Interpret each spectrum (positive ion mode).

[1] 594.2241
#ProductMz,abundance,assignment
61.029,5,C2H5O2+
85.029,45,C4H5O2+
90.055,75,
91.039,23,C3H7O3+
97.029,16,C5H5O2+
127.039,45,
145.050,92,
163.060,100,C6H11O5+
325.114,15,C12H21O10+
-> Composition C21H40NO18+; not identified further. Likely class: Organooxygen compounds. (p = 0.93). RT 110 s.

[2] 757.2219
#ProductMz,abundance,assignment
271.060,48,C15H11O5+
325.071,40,C18H13O6+
355.081,27,C19H15O7+
379.080,44,C21H15O7+
409.091,36,C22H17O8+
421.092,34,
427.101,39,C22H19O9+
433.112,30,C21H21O10+
439.103,40,C23H19O9+
457.113,100,C23H21O10+
475.125,26,C23H23O11+
481.113,37,
523.124,26,
541.133,28,
-> Composition C33H41O20+; not identified further. (p = 1.00). RT 115 s.

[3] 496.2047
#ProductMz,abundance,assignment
85.029,35,C4H5O2+
97.029,7,C5H5O2+
127.039,18,
137.060,100,C8H9O2+
145.050,38,
155.070,19,C8H11O3+
163.060,13,C6H11O5+
179.070,7,C10H11O3+
203.070,4,C12H11O3+
221.081,5,C12H13O4+
263.091,9,C14H15O5+
281.102,4,
-> Likely formula C20H30O13 ([M+NH4]+, ion C20H34NO13+). Likely class: Organooxygen compounds. (p = 1.00). RT 115 s.

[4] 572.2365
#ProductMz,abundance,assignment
85.029,7,C4H5O2+
137.060,100,C8H9O2+
191.070,5,C11H11O3+
297.113,6,C18H17O4+
309.112,18,C19H17O4+
315.122,9,C18H19O5+
327.122,22,
345.133,59,C19H21O6+
-> Likely formula C26H34O13 ([M+NH4]+, ion C26H38NO13+). (p = 0.99). RT 116 s.
Ranked candidates for C26H34O13 [M+NH4]+: COc1cc(C2OCC(O)(Cc3ccc(OC4OC(CO)C(O)C(O)C4O)c(OC)c3)C2(O)CO)ccc1O 6% | COc1cc(CC2(O)COC(c3ccc(OC4OC(CO)C(O)C(O)C4O)c(OC)c3)C2(O)CO)ccc1O 4% | other 90%

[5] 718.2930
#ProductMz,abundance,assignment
131.049,53,C9H7O+
137.060,65,C8H9O2+
147.044,12,C9H7O2+
151.075,15,C9H11O2+
161.060,76,C10H9O2+
163.075,100,C10H11O2+
175.075,42,C11H11O2+
179.070,55,C10H11O3+
187.075,21,C12H11O2+
217.086,11,C13H13O3+
291.101,16,C19H15O3+
311.129,45,C19H19O4+
323.126,14,
341.137,21,C20H21O5+
-> Likely formula C32H44O17 ([M+NH4]+, ion C32H48NO17+). (p = 0.97). RT 116 s.
Ranked candidates for C32H44O17 [M+NH4]+: COc1cc(C=CCOC2OC(CO)C(O)C(O)C2O)ccc1OC(CO)C(O)c1ccc(OC2OC(CO)C(O)C(O)C2O)c(OC)c1 14% | COc1cc(C=CCO)ccc1OC(CO)C(OC1OC(CO)C(O)C(O)C1O)c1ccc(OC2OC(CO)C(O)C(O)C2O)c(OC)c1 (in silico) 3% | other 83%

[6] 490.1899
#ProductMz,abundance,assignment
83.050,23,C5H7O+
85.029,17,C4H5O2+
97.029,16,C5H5O2+
111.044,15,C6H7O2+
127.039,32,
139.039,100,C7H7O3+
145.050,27,
157.049,77,C7H9O4+
245.080,15,C14H13O4+
263.091,18,C14H15O5+
283.082,21,C13H15O7+
301.092,64,C13H17O8+ loss of C8H15NO4
319.102,73,C13H19O9+ loss of C8H13NO3
328.155,40,C19H22NO4+ loss of C2H10O8
-> Composition C21H32NO12+; not identified further. Likely class: Organooxygen compounds. (p = 1.00). RT 117 s.

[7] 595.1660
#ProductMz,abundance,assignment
271.060,100,C15H11O5+
325.070,6,C18H13O6+
379.081,7,
409.092,6,
427.103,7,C22H19O9+ loss of C5H12O6
433.113,30,C21H21O10+ loss of C6H10O5
439.101,5,
457.113,10,C23H21O10+ loss of C4H10O5
481.112,5,C25H21O10+ loss of C2H10O5
-> Composition C27H31O15+; not identified further. (p = 1.00). RT 124 s.

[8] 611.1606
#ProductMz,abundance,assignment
287.055,30,C15H11O6+
341.065,59,C18H13O7+
353.065,29,C19H13O7+
365.065,28,
395.076,71,
407.076,31,
425.086,55,
437.086,39,
443.097,66,C22H19O10+ loss of C5H12O6
455.097,42,
473.108,100,C23H21O11+ loss of C4H10O5
497.107,40,C25H21O11+ loss of C2H10O5
527.118,27,C26H23O12+ loss of CH8O4
557.130,27,C27H25O13+ loss of 3 H2O
-> Composition C27H31O16+; not identified further. (p = 1.00). RT 126 s.

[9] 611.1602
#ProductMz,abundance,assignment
287.054,29,C15H11O6+
341.066,57,C18H13O7+
353.065,36,C19H13O7+
371.077,29,C19H15O8+
395.076,69,
407.074,31,
419.074,27,
425.087,63,
437.086,30,
443.097,67,C22H19O10+ loss of C5H12O6
455.097,44,
473.108,100,C23H21O11+ loss of C4H10O5
497.107,41,C25H21O11+ loss of C2H10O5
575.137,30,
-> Composition C27H31O16+; not identified further. (p = 1.00). RT 162 s.

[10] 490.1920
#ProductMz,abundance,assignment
83.050,22,C5H7O+
85.029,12,C4H5O2+
97.029,19,C5H5O2+
111.044,17,C6H7O2+
121.029,11,C7H5O2+
127.039,27,
139.039,100,C7H7O3+
145.050,18,
157.050,66,C7H9O4+
245.081,16,C14H13O4+
263.091,12,C14H15O5+
283.081,22,C13H15O7+
301.092,63,C13H17O8+ loss of C8H15NO4
319.102,71,C13H19O9+ loss of C8H13NO3
-> Likely formula C21H28O12 ([M+NH4]+, ion C21H32NO12+). Likely class: Organooxygen compounds. (p = 0.99). RT 193 s.

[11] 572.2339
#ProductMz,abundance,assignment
85.029,5,C4H5O2+
137.060,100,C8H9O2+
191.070,6,C11H11O3+
277.087,4,C18H13O3+
297.112,5,C18H17O4+
309.111,19,C19H17O4+
315.122,9,C18H19O5+
327.122,21,
345.133,68,C19H21O6+
-> Likely formula C26H34O13 ([M+NH4]+, ion C26H38NO13+). (p = 0.99). RT 198 s.
Ranked candidates for C26H34O13 [M+NH4]+: COc1cc(C2OCC(O)(Cc3ccc(OC4OC(CO)C(O)C(O)C4O)c(OC)c3)C2(O)CO)ccc1O 6% | COc1cc(CC2(O)COC(c3ccc(OC4OC(CO)C(O)C(O)C4O)c(OC)c3)C2(O)CO)ccc1O 4% | other 90%

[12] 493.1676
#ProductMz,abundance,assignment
205.047,18,C9H10NaO4+
249.071,1,
266.076,12,C11H15NaO6+•
267.083,1,C11H16NaO6+
445.148,1,C21H26NaO9+ loss of CH4O2
493.168,100,C22H30NaO11+ precursor
-> Likely formula C22H30O11 ([M+Na]+, ion C22H30NaO11+). (p = 0.98). RT 212 s.
Ranked candidates for C22H30O11 [M+Na]+: COc1cc(C(O)C(CO)Oc2c(OC)cc(C(O)C(O)CO)cc2OC)cc(OC)c1O (in silico) 18% | other 82%

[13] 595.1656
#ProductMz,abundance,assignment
271.060,100,C15H11O5+
325.070,13,C18H13O6+
337.070,8,C19H13O6+
355.081,7,C19H15O7+
379.081,16,
391.080,7,
409.091,12,
421.091,8,
427.102,14,C22H19O9+ loss of C5H12O6
433.113,30,C21H21O10+ loss of C6H10O5
439.102,10,
457.113,19,C23H21O10+ loss of C4H10O5
481.112,9,C25H21O10+ loss of C2H10O5
523.124,7,C27H23O11+ loss of H8O4
-> Composition C27H31O15+; not identified further. (p = 1.00). RT 212 s.

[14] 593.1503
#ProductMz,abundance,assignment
341.066,38,C18H13O7+
395.076,63,C21H15O8+ loss of C6H14O7
425.086,52,C22H17O9+ loss of C5H12O6
437.086,31,
443.097,81,C22H19O10+ loss of C5H10O5
455.096,36,C23H19O10+ loss of C4H10O5
473.108,100,C23H21O11+ loss of C4H8O4
497.108,90,C25H21O11+ loss of C2H8O4
515.118,55,C25H23O12+ loss of C2H6O3
527.119,57,C26H23O12+ loss of CH6O3
539.118,55,C27H23O12+ loss of 3 H2O
557.129,58,C27H25O13+ loss of 2 H2O
575.138,63,C27H27O14+ loss of H2O
593.148,54,C27H29O15+ precursor
-> Likely formula C27H28O15 ([M+H]+, ion C27H29O15+). (p = 0.93). RT 215 s.

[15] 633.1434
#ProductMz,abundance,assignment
495.088,10,C23H20NaO11+ loss of C4H10O5
513.101,19,C23H22NaO12+ loss of C4H8O4
525.100,22,C24H22NaO12+ loss of C3H8O4
543.110,16,C24H24NaO13+ loss of C3H6O3
579.111,8,
597.121,20,
615.132,100,C27H28NaO15+ loss of H2O
633.142,50,C27H30NaO16+ precursor
-> Luteolin 6-C-glucoside 8-C-arabinoside, O=c1cc(-c2ccc(O)c(O)c2)oc2c(C3OC(CO)C(O)C(O)C3O)c(O)c(C3OC(CO)C(O)C(O)C3O)c(O)c12 or a close isomer (C27H30O16, [M+Na]+). Likely class: Flavonoids. (p = 0.91). RT 216 s.
Ranked candidates for C27H30O16 [M+Na]+: Luteolin 6-C-glucoside 8-C-arabinoside, O=c1cc(-c2ccc(O)c(O)c2)oc2c(C3OC(CO)C(O)C(O)C3O)c(O)c(C3OC(CO)C(O)C(O)C3O)c(O)c12 29% | other 71%

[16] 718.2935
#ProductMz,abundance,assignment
131.049,50,C9H7O+
137.060,60,C8H9O2+
147.044,14,C9H7O2+
151.075,22,C9H11O2+
161.060,92,C10H9O2+
163.075,91,C10H11O2+
165.055,14,C9H9O3+
175.075,28,C11H11O2+
179.070,100,C10H11O3+
187.076,15,C12H11O2+
279.101,16,C18H15O3+
291.101,16,C19H15O3+
311.126,50,
385.090,18,C20H17O8+
-> Likely formula C32H44O17 ([M+NH4]+, ion C32H48NO17+). (p = 0.96). RT 219 s.
Ranked candidates for C32H44O17 [M+NH4]+: COc1cc(C=CCOC2OC(CO)C(O)C(O)C2O)ccc1OC(CO)C(O)c1ccc(OC2OC(CO)C(O)C(O)C2O)c(OC)c1 14% | COc1cc(C=CCO)ccc1OC(CO)C(OC1OC(CO)C(O)C(O)C1O)c1ccc(OC2OC(CO)C(O)C(O)C2O)c(OC)c1 (in silico) 3% | other 83%

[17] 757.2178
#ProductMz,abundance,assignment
271.060,100,C15H11O5+
433.113,62,C21H21O10+
457.113,4,C23H21O10+
595.165,13,C27H31O15+ loss of C6H10O5
-> Composition C33H41O20+; not identified further. (p = 1.00). RT 224 s.

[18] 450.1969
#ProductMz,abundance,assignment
71.050,5,C4H7O+
85.029,7,C4H5O2+
89.060,100,C4H9O2+
97.029,11,C5H5O2+
109.029,6,C6H5O2+
127.039,10,
135.065,38,C5H11O4+
145.050,16,
179.070,6,C10H11O3+
221.081,9,C12H13O4+
245.081,12,C14H13O4+
261.097,9,C11H17O7+ loss of C8H15NO4
263.091,14,
353.123,6,C17H21O8+ loss of C2H11NO3
-> Likely formula C19H28O11 ([M+NH4]+, ion C19H32NO11+). (p = 0.99). RT 224 s.
Ranked candidates for C19H28O11 [M+NH4]+: CC(O)C(C)(O)C(=O)OCC1OC(OCCc2ccc(O)c(O)c2)C(O)C(O)C1O (in silico) 16% | other 84%

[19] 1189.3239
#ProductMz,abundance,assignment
271.060,79,C15H11O5+
433.113,100,C21H21O10+
457.113,7,C23H21O10+
577.157,5,
595.165,60,
-> Composition C54H61O30+; not identified further. (p = 0.97). RT 227 s.

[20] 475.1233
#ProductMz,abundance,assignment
294.053,6,
307.060,32,C18H11O5+ loss of C5H12O6
313.072,8,C17H13O6+ loss of C6H10O5
325.071,29,C18H13O6+ loss of C5H10O5
337.070,100,C19H13O6+ loss of C4H10O5
355.081,72,C19H15O7+ loss of C4H8O4
367.081,10,C20H15O7+ loss of C3H8O4
379.081,55,C21H15O7+ loss of C2H8O4
391.080,28,C22H15O7+ loss of CH8O4
403.081,7,C23H15O7+ loss of H8O4
421.091,35,C23H17O8+ loss of 3 H2O
439.102,33,C23H19O9+ loss of 2 H2O
457.112,58,C23H21O10+ loss of H2O
475.122,17,C23H23O11+ precursor
-> Composition C23H23O11+; not identified further. (p = 1.00). RT 228 s.

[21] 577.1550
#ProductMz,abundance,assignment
325.070,53,C18H13O6+
349.070,48,C20H13O6+
379.081,100,C21H15O7+ loss of C6H14O7
403.081,44,
409.092,64,C22H17O8+ loss of C5H12O6
421.091,40,
427.102,98,C22H19O9+ loss of C5H10O5
439.102,39,C23H19O9+ loss of C4H10O5
457.113,73,C23H21O10+ loss of C4H8O4
481.112,84,C25H21O10+ loss of C2H8O4
499.123,42,C25H23O11+ loss of C2H6O3
523.123,46,C27H23O11+ loss of 3 H2O
541.134,47,C27H25O12+ loss of 2 H2O
559.144,42,C27H27O13+ loss of H2O
-> Composition C27H29O14+; not identified further. (p = 1.00). RT 228 s.

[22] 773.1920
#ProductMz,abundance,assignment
163.039,100,C9H7O3+
287.055,18,C15H11O6+
325.092,18,C15H17O8+
329.066,7,C17H13O7+
341.065,6,C18H13O7+
353.065,12,C19H13O7+
371.076,7,C19H15O8+
395.077,9,C21H15O8+
437.087,5,C23H17O9+
473.107,7,C23H21O11+
491.121,6,C23H23O12+
557.109,6,
623.143,5,
653.151,5,C32H29O15+ loss of C4H8O4
-> Likely formula C36H36O19 ([M+H]+, ion C36H37O19+). Likely class: Flavonoids. (p = 0.99). RT 231 s.

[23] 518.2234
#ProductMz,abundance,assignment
90.055,14,C3H8NO2+
109.029,8,C6H5O2+
116.034,7,C4H6NO3+
184.097,25,C9H14NO3+
202.107,100,C9H16NO4+
211.096,10,C11H15O4+
220.118,23,C9H18NO5+
230.102,13,C10H16NO5+
234.097,11,C9H16NO6+
262.128,22,C11H20NO6+
310.128,10,C15H20NO6+
328.139,57,C15H22NO7+ loss of C8H14O5
346.149,12,C15H24NO8+ loss of C8H12O4
364.160,20,C15H26NO9+ loss of C8H10O3
-> Composition C23H36NO12+; not identified further. (p = 0.99). RT 235 s.

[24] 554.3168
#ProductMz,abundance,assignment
58.066,4,
85.029,5,C4H5O2+
121.102,10,
145.049,8,
177.164,100,C13H21+
195.174,18,C13H23O+
213.185,37,C13H25O2+
-> Likely formula C25H44O12 ([M+NH4]+, ion C25H48NO12+). (p = 0.99). RT 238 s.

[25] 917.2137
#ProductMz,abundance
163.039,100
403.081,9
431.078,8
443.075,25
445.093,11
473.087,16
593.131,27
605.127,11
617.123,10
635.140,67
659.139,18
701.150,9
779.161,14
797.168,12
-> No annotation. RT 238 s.

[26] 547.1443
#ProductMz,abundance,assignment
325.071,32,C18H13O6+
349.070,27,C20H13O6+ loss of C6H14O7
379.081,100,C21H15O7+ loss of C5H12O6
391.082,25,
397.092,79,C21H17O8+ loss of C5H10O5
409.092,37,C22H17O8+ loss of C4H10O5
433.092,42,C24H17O8+ loss of C2H10O5
451.102,72,C24H19O9+ loss of C2H8O4
457.112,33,C23H21O10+ loss of C3H6O3
469.113,54,C24H21O10+ loss of C2H6O3
481.112,37,C25H21O10+ loss of CH6O3
493.114,42,C26H21O10+ loss of 3 H2O
511.123,53,C26H23O11+ loss of 2 H2O
529.134,42,C26H25O12+ loss of H2O
-> Composition C26H27O13+; not identified further. Likely class: Flavonoids. (p = 1.00). RT 240 s.

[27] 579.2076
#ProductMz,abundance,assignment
163.849,3,
167.070,52,C9H11O3+
173.060,8,C11H9O2+
181.050,13,C9H9O4+
205.086,5,C12H13O3+
220.070,3,
233.080,14,C13H13O4+
235.096,8,
387.144,33,C21H23O7+ loss of C7H12O6
405.098,3,
417.155,22,C22H25O8+ loss of C6H10O5
423.106,4,
534.212,3,
579.206,100,C28H35O13+ precursor
-> Composition C28H35O13+; not identified further. (p = 1.00). RT 248 s.
Ranked candidates for C28H36O14 [M+H-H2O]+: COc1cc(C2OCC3(OC4OC(CO)C(O)C(O)C4O)C(c4cc(OC)c(O)c(OC)c4)OCC23)cc(OC)c1O 15% | other 85%

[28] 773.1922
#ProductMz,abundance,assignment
163.039,100,C9H7O3+
353.065,25,C19H13O7+
371.076,13,C19H15O8+
395.076,17,C21H15O8+
431.097,11,C21H19O10+
437.086,10,C23H17O9+
449.108,10,C21H21O11+
455.097,15,C23H19O10+
473.108,59,C23H21O11+
491.119,15,C23H23O12+
497.106,12,C25H21O11+
515.101,13,
533.110,11,C28H21O11+
653.150,15,C32H29O15+ loss of C4H8O4
-> Likely formula C36H36O19 ([M+H]+, ion C36H37O19+). Likely class: Flavonoids. (p = 0.98). RT 256 s.
Ranked candidates for C36H36O19 [M+H]+: O=C(C=Cc1ccc(O)c(O)c1)OC1C(c2c(O)c(C3OC(CO)C(O)C(O)C3O)c(O)c3c(=O)cc(-c4ccc(O)c(O)c4)oc23)OC(CO)C(O)C1O (in silico) 7% | O=C(C=Cc1ccc(O)c(O)c1)OC1C(c2c(O)c(C3OC(CO)C(O)C(O)C3O)c3oc(-c4ccc(O)c(O)c4)cc(=O)c3c2O)OC(CO)C(O)C1O (in silico) 3% | other 90%

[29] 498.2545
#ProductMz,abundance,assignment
73.029,23,C3H5O2+
81.070,28,C6H9+
85.029,34,C4H5O2+
91.055,16,C7H7+
93.070,100,C7H9+
95.086,15,C7H11+
97.029,32,C5H5O2+
107.086,26,C8H11+
109.101,14,C8H13+
115.039,45,C5H7O3+
127.039,18,
133.050,55,C5H9O4+
135.117,69,
145.050,31,
-> Likely formula C21H36O12 ([M+NH4]+, ion C21H40NO12+). (p = 0.99). RT 261 s.

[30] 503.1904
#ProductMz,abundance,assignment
85.029,8,C4H5O2+
137.060,100,C8H9O2+
161.060,20,C10H9O2+
175.075,39,C11H11O2+
187.075,12,C12H11O2+
199.075,10,C13H11O2+
251.106,15,C17H15O2+
279.101,22,C18H15O3+
291.101,16,C19H15O3+
311.128,47,C19H19O4+ loss of C7H12O6
323.128,24,C20H19O4+ loss of C6H12O6
-> Composition C26H31O10+; not identified further. (p = 1.00). RT 263 s.

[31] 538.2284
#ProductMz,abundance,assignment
137.060,100,C8H9O2+
149.060,6,C9H9O2+
161.060,25,C10H9O2+
175.075,40,C11H11O2+
187.075,9,C12H11O2+
193.086,7,C11H13O3+
205.086,7,C12H13O3+
251.106,7,C17H15O2+
279.101,20,C18H15O3+
291.101,6,C19H15O3+
311.127,56,C19H19O4+
323.128,20,
329.138,8,C19H21O5+
341.138,15,C20H21O5+ loss of C6H15NO6
-> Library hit: Dehydrodiconiferyl alcohol 4-O-beta-D-glucopyranoside; C26H32O11; [M+NH4]+; COc1cc(C2Oc3c(OC)cc(C=CCO)cc3C2CO)ccc1OC1OC(CO)C(O)C(O)C1O. A positional isomer or stereoisomer could give the same spectrum. RT 263 s.

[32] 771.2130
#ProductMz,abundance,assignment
177.055,100,C10H9O3+
307.060,5,C18H11O5+
313.070,7,C17H13O6+
337.071,13,C19H13O6+
339.107,16,C16H19O8+
379.080,9,C21H15O7+
501.117,9,C28H21O9+
513.118,5,C29H21O9+
531.128,10,C29H23O10+
555.129,10,
621.159,6,C32H29O13+ loss of C5H10O5
633.161,6,C33H29O13+ loss of C4H10O5
651.169,5,C33H31O14+ loss of C4H8O4
675.169,5,C35H31O14+ loss of C2H8O4
-> Composition C37H39O18+; not identified further. Likely class: Flavonoids. (p = 1.00). RT 266 s.

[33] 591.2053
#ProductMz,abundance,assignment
85.060,2,
113.021,3,C3H6NaO3+
185.042,2,C6H10NaO5+
201.036,17,C6H10NaO6+
203.053,10,C6H12NaO6+
232.070,19,C11H13NaO4+•
233.078,12,C11H14NaO4+
290.228,2,
334.353,2,
381.129,13,
500.069,2,
515.496,2,
565.983,2,
591.203,100,C27H36NaO13+ precursor
-> Likely formula C27H36O13 ([M+Na]+, ion C27H36NaO13+). (p = 0.94). RT 268 s.
Ranked candidates for C27H36O13 [M+Na]+: Guaiacylglycerol beta-sinapyl ether 7-O-glucoside, COc1cc(C(OC2OC(CO)C(O)C(O)C2O)C(CO)Oc2c(OC)cc(C=CCO)cc2OC)ccc1O 46% | COc1cc(C=CCO)ccc1OC(CO)C(OC1OC(CO)C(O)C(O)C1O)c1cc(OC)c(O)c(OC)c1 13% | Citrusin B, COc1cc(C(O)C(CO)Oc2c(OC)cc(C=CCO)cc2OC)ccc1OC1OC(CO)C(O)C(O)C1O 6% | other 35%

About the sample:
Species: Thalictrum dioicum
Instrument: Orbitrap Fusion
Setting: botanical garden, adult live plants
Material: leaf
Dataset: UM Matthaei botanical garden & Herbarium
